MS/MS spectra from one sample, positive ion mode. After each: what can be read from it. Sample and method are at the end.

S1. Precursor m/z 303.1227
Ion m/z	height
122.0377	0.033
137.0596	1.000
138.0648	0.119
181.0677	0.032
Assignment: Ion C17H19O5+, likely [M+H]+ of C17H18O5; structure open. Confidence 0.93. Retention time: 128 s.
Peaks:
- 137.0596: C8H9O2+

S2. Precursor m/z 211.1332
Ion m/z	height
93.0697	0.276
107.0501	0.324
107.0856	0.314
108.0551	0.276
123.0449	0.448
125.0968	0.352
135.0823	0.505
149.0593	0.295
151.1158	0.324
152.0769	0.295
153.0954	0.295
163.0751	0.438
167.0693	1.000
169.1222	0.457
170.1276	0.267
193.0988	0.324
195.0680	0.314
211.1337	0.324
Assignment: Composition C12H19O3+; not identified further. Confidence 0.95. Retention time: 134 s.
Chance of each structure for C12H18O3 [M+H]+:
- 5,5-dimethyl-2-(3-oxobutyl)cyclohexane-1,3-dione, CC(=O)CCC1C(=O)CC(C)(C)CC1=O, p=7%
- 2,2,4,6,6-pentamethyl-7,7a-dihydro-1,3-benzodioxol-5-one, CC1=C2OC(C)(C)OC2CC(C)(C)C1=O, p=5%
- none of these, p=88%
Peaks:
- 93.0697: C7H9+
- 107.0501: C7H7O+
- 107.0856: C8H11+
- 123.0449: C7H7O2+ (loss of C5H12O)
- 125.0968: C8H13O+ (loss of C4H6O2)
- 135.0823: C9H11O+ (loss of C3H8O2)
- 149.0593: C9H9O2+ (loss of C3H10O)
- 163.0751: C10H11O2+ (loss of C2H8O)
- 167.0693: C9H11O3+ (loss of C3H8)
- 169.1222: C10H17O2+ (loss of C2H2O)
- 211.1337: C12H19O3+ (precursor)

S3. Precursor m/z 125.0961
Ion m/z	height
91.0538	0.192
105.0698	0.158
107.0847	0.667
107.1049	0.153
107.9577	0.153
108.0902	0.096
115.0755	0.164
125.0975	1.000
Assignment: Ion C8H13O+, likely [M+H]+ of C8H12O; structure open. Confidence 0.92. Retention time: 152 s.
Peaks:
- 91.0538: C7H7+ (loss of CH6O)
- 107.0847: C8H11+ (loss of H2O)
- 125.0975: C8H13O+ (precursor)

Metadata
Acquired on: maXis
Study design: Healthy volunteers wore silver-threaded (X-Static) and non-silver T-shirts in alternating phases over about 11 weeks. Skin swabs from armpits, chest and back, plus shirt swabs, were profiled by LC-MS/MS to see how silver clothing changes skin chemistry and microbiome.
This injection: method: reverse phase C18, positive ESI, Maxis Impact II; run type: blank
Study: Lululemon clothes study
